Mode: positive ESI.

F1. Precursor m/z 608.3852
475.3898 = 2
177.1122 = 9 <C8H17O4+>
133.0858 = 60 <C6H13O3+>
89.0597 = 100 <C4H9O2+>
87.0442 = 12 <C4H7O2+>
What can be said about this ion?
[M+NH4]+ of C26H54O14. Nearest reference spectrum HO-PEG13-OH, OCCOCCOCCOCCOCCOCCOCCOCCOCCOCCOCCOCCOCCO; the fit is partial, so an isomer is as likely. It comes off at 3.0 min.

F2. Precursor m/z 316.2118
316.2122 = 35 <C16H30NO5+ precursor>
282.8767 = 2
256.8484 = 2
123.1168 = 26 <C9H15+>
115.0395 = 3
103.0951 = 3
102.0914 = 100 <C5H12NO+>
84.0811 = 2
81.0702 = 4
62.0604 = 3
Which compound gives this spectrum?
C16H30NO5+; most likely C16H29NO5 as [M+H]+. No structure assigned. Class: Fatty Acyls. It comes off at 2.1 min.
Candidates for C16H29NO5 [M+H]+, with the chance of each: COC(=O)CCC(=O)OCCN1C(C)(C)CC(O)CC1(C)C: 11% | CC1(C)CC(OC(=O)CCCC(=O)O)CC(C)(C)N1CCO (in silico): 3% | COC(=O)CCC(=O)OC1CC(C)(C)N(CCO)C(C)(C)C1 (in silico): 3% | something else: 83%

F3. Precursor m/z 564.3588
177.1120 = 18 <C8H17O4+ from *CCOCCOCCOCCO>
175.0961 = 3 <C8H15O4+>
133.0858 = 52 <C6H13O3+ from *CCOCCOCCO>
131.0704 = 3 <C6H11O3+>
89.0597 = 100 <C4H9O2+ from *CCOCCO>
87.0439 = 9 <C4H7O2+>
What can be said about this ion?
Putatively dodecaethylene glycol (C24H50O13, [M+NH4]+): C(O)COCCOCCOCCOCCOCCOCCOCCOCCOCCOCCOCCO Stereochemistry is not determined. It comes off at 2.9 min.

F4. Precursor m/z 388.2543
371.2280 = 15 <C16H35O9+ loss of NH3>
177.1121 = 12 <C8H17O4+ from *CCOCCOCCOCCO>
133.0860 = 67 <C6H13O3+ from *CCOCCOCCO>
89.0598 = 100 <C4H9O2+ from *CCOCCO>
87.0440 = 3
What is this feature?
[M+NH4]+ of C16H34O9: Octaethylene glycol, OCCOCCOCCOCCOCCOCCOCCOCCO. It comes off at 2.5 min.
Candidates for C16H34O9 [M+NH4]+, with the chance of each: Octaethylene glycol, OCCOCCOCCOCCOCCOCCOCCOCCO: 90% | something else: 10%

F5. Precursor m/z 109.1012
109.1012 = 93 <C8H13+ precursor>
107.0855 = 5
96.0093 = 3
87.0040 = 20
81.0700 = 30 <C6H9+ loss of C2H4>
79.0544 = 6 <C6H7+ loss of C2H6>
72.9374 = 3
69.0702 = 3
68.0577 = 3
67.0546 = 100 <C5H7+ loss of C3H6>
65.0389 = 2
55.0547 = 6 <C4H7+ loss of C4H6>
What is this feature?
The ion is C8H13+. It comes off at 3.2 min.

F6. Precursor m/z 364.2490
364.2482 = 100 <C21H34NO4+ precursor>
346.2387 = 21 <C21H32NO3+ loss of H2O>
332.2230 = 18 <C20H30NO3+ loss of CH4O>
314.2100 = 6
313.2574 = 4
259.8897 = 4
220.2083 = 4
160.1084 = 4
150.0263 = 3
Annotation?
C21H34NO4+; most likely C21H33NO4 as [M+H]+. No structure assigned. It comes off at 4.1 min.
Candidates for C21H33NO4 [M+H]+, with the chance of each: CCN1CC2CCC(OC)C34C2CC(C13)C1(O)CC(O)C2CC4C1C2O (in silico): 6% | COC1CC2(O)C3CC4C5(C)CCC(O)C4(C4CC1C(O)C42)C3N(C)C5 (in silico): 5% | something else: 89%

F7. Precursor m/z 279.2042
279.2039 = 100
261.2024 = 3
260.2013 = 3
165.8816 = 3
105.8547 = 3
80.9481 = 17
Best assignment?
No annotation. It comes off at 4.1 min.

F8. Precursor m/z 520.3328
503.3065 = 4 <C22H47O12+ loss of NH3>
177.1121 = 14 <C8H17O4+ from *CCOCCOCCOCCO>
133.0859 = 55 <C6H13O3+ from *CCOCCOCCO>
131.0703 = 3 <C6H11O3+>
89.0598 = 100 <C4H9O2+ from *CCOCCO>
87.0441 = 8 <C4H7O2+>
What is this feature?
Level 2: undecaethylene glycol | C22H46O12 | [M+NH4]+ | OCCOCCOCCOCCOCCOCCOCCOCCOCCOCCOCCO. It comes off at 2.9 min.

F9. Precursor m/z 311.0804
311.0803 = 100 <C12H15N4O4S+ precursor>
245.1033 = 18 <C12H13N4O2+ loss of H2O2S>
236.0334 = 3
230.0796 = 3
218.0231 = 15 <C6H8N3O4S+ loss of C6H7N>
173.0582 = 3
157.0806 = 3
157.0148 = 3
156.0768 = 90 <C6H10N3O2+>
156.0114 = 74 <C6H6NO2S+>
155.0689 = 5
154.0613 = 4 <C6H8N3O2+>
127.0502 = 3 <C5H7N2O2+>
108.0444 = 41 <C6H6NO+>
92.0495 = 6 <C6H6N+>
68.0498 = 7
Which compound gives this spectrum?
Neutral formula C12H14N4O4S ([M+H]+); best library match Sulfadimethoxine, SMILES COc1cc(NS(=O)(=O)c2ccc(N)cc2)nc(OC)n1. Alternative with the same formula: Sulfadoxine (COc1ncnc(NS(=O)(=O)c2ccc(N)cc2)c1OC). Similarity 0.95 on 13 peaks. It comes off at 3.6 min.

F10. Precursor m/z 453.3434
453.3436 = 100 <C24H45N4O4+ precursor>
435.3327 = 38 <C24H43N4O3+ loss of H2O>
336.2289 = 8 <C18H30N3O3+>
328.8784 = 6
326.2816 = 5
226.1936 = 6
210.1488 = 28 <C12H20NO2+>
209.1655 = 39 <C12H21N2O+>
182.1536 = 8 <C11H20NO+>
167.9009 = 6
100.1120 = 44 <C6H14N+>
62.9928 = 5
What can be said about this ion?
The ion is C24H45N4O4+. It comes off at 3.0 min.

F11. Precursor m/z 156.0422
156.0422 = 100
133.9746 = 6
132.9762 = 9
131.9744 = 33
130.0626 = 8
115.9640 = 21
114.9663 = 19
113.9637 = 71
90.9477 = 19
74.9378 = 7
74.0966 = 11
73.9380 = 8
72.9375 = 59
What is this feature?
No annotation. It comes off at 1.8 min.

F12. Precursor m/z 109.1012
109.1012 = 89 <C8H13+ precursor>
107.0852 = 4
105.0033 = 3
96.0094 = 8
90.9478 = 8
87.0042 = 51
81.0700 = 31 <C6H9+ loss of C2H4>
79.0546 = 10 <C6H7+ loss of C2H6>
77.9991 = 3
72.9373 = 21
69.0701 = 3
67.0546 = 100 <C5H7+ loss of C3H6>
55.0548 = 4
53.0391 = 2
What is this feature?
The ion is C8H13+. It comes off at 2.6 min.

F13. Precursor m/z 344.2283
327.2012 = 27 <C14H31O8+ loss of NH3>
177.1124 = 12 <C8H17O4+ from *CCOCCOCCOCCO>
133.0856 = 72 <C6H13O3+ from *CCOCCOCCO>
89.0598 = 100 <C4H9O2+ from *CCOCCO>
84.9519 = 4
Identity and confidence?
[M+NH4]+ of C14H30O8: heptaethylene glycol, OCCOCCOCCOCCOCCOCCOCCO. It comes off at 2.2 min.
Candidates for C14H30O8 [M+NH4]+, with the chance of each: heptaethylene glycol, OCCOCCOCCOCCOCCOCCOCCO: 96% | something else: 4%

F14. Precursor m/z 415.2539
177.1119 = 11 <C8H17O4+ from *CCOCCOCCOCCO>
133.0860 = 48 <C6H13O3+ from *CCOCCOCCO>
89.0598 = 100 <C4H9O2+ from *CCOCCO>
87.0443 = 5 <C4H7O2+>
What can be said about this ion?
[M+H]+ of C18H38O10: Nonaethylene glycol, OCCOCCOCCOCCOCCOCCOCCOCCOCCO. It comes off at 2.6 min.
Candidates for C18H38O10 [M+H]+, with the chance of each: Nonaethylene glycol, OCCOCCOCCOCCOCCOCCOCCOCCOCCO: 92% | something else: 8%

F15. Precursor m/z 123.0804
123.0804 = 100 <C8H11O+ precursor>
113.9637 = 4
108.9582 = 2
105.0700 = 2 <C8H9+ loss of H2O>
100.0244 = 5
95.0855 = 27 <C7H11+ loss of CO>
95.0488 = 3 <C6H7O+ loss of C2H4>
93.0700 = 5 <C7H9+ loss of CH2O>
90.9478 = 11
83.0606 = 2
81.0700 = 15 <C6H9+ loss of C2H2O>
81.0334 = 2 <C5H5O+ loss of C3H6>
79.0543 = 13 <C6H7+ loss of C2H4O>
79.0183 = 2 <C5H3O+ loss of C3H8>
72.9374 = 26
67.0545 = 15 <C5H7+ loss of C3H4O>
64.9276 = 5
55.9350 = 1
55.0548 = 1
55.0182 = 1 <C3H3O+ loss of C5H8>
What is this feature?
The ion is C8H11O+. It comes off at 3.0 min.

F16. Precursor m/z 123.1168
123.1168 = 47 <C9H15+ precursor>
113.9639 = 3
107.0603 = 5
100.0245 = 6
95.0855 = 12 <C7H11+ loss of C2H4>
90.9477 = 17
83.0605 = 3
82.0733 = 3
81.0701 = 100 <C6H9+ loss of C3H6>
79.0544 = 9 <C6H7+ loss of C3H8>
79.0181 = 7
72.9374 = 35
67.0546 = 15 <C5H7+ loss of C4H8>
64.9276 = 6
57.0703 = 4 <C4H9+ loss of C5H6>
56.9652 = 2
Best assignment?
The ion is C9H15+. It comes off at 3.7 min.

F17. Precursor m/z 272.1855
272.1857 = 80 <C14H26NO4+ precursor>
140.1431 = 6 <C9H18N+>
129.1192 = 2
123.1167 = 27 <C9H15+>
115.0387 = 3
86.0353 = 2
84.9598 = 3
84.0806 = 2
81.0700 = 6 <C6H9+>
58.0656 = 100 <C3H8N+>
Annotation?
C14H26NO4+; most likely C14H25NO4 as [M+H]+. No structure assigned. It comes off at 2.2 min.
Candidates for C14H25NO4 [M+H]+, with the chance of each: COC(=O)CCC(=O)OC1CC(C)(C)NC(C)(C)C1: 25% | CC1(C)CC(OC(=O)CCCC(=O)O)CC(C)(C)N1: 23% | CC(CC(=O)OC1CC(C)(C)NC(C)(C)C1)C(=O)O: 4% | something else: 48%

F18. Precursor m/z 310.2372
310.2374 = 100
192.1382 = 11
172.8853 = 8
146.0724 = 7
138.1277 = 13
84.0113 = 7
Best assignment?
Not annotated. It comes off at 3.6 min.

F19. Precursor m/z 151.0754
151.0760 = 32 <C9H11O2+ precursor>
133.0651 = 6 <C9H9O+ loss of H2O>
123.9551 = 3
123.0803 = 100 <C8H11O+ loss of CO>
109.0648 = 5 <C7H9O+ loss of C2H2O>
107.9596 = 6
105.0699 = 27 <C8H9+ loss of CH2O2>
95.0855 = 24 <C7H11+ loss of C2O2>
81.0702 = 5 <C6H9+ loss of C3H2O2>
79.0544 = 7 <C6H7+ loss of C3H4O2>
67.0546 = 8 <C5H7+ loss of C4H4O2>
62.0871 = 3
Identity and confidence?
The ion is C9H11O2+. It comes off at 3.0 min.
Candidates for C9H12O3 [M+H-H2O]+, with the chance of each: 4-(cyclopenten-1-yl)-4-oxobutanoic acid, O=C(O)CCC(=O)C1=CCCC1: 12% | 3-(4-oxocyclohex-2-en-1-yl)propanoic acid, O=C(O)CCC1C=CC(=O)CC1: 8% | something else: 80%

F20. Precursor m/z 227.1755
227.1755 = 31 <C12H23N2O2+ precursor>
209.1648 = 24 <C12H21N2O+ loss of H2O>
100.1120 = 100 <C6H14N+>
90.9766 = 2
83.0856 = 2
55.0547 = 4 <C4H7+>
Which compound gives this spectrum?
The ion is C12H23N2O2+. It comes off at 1.2 min.

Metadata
Acquired on: Q Exactive
Method: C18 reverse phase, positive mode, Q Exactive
Run type: blank
Study: ONR Primary - plasma
Accession: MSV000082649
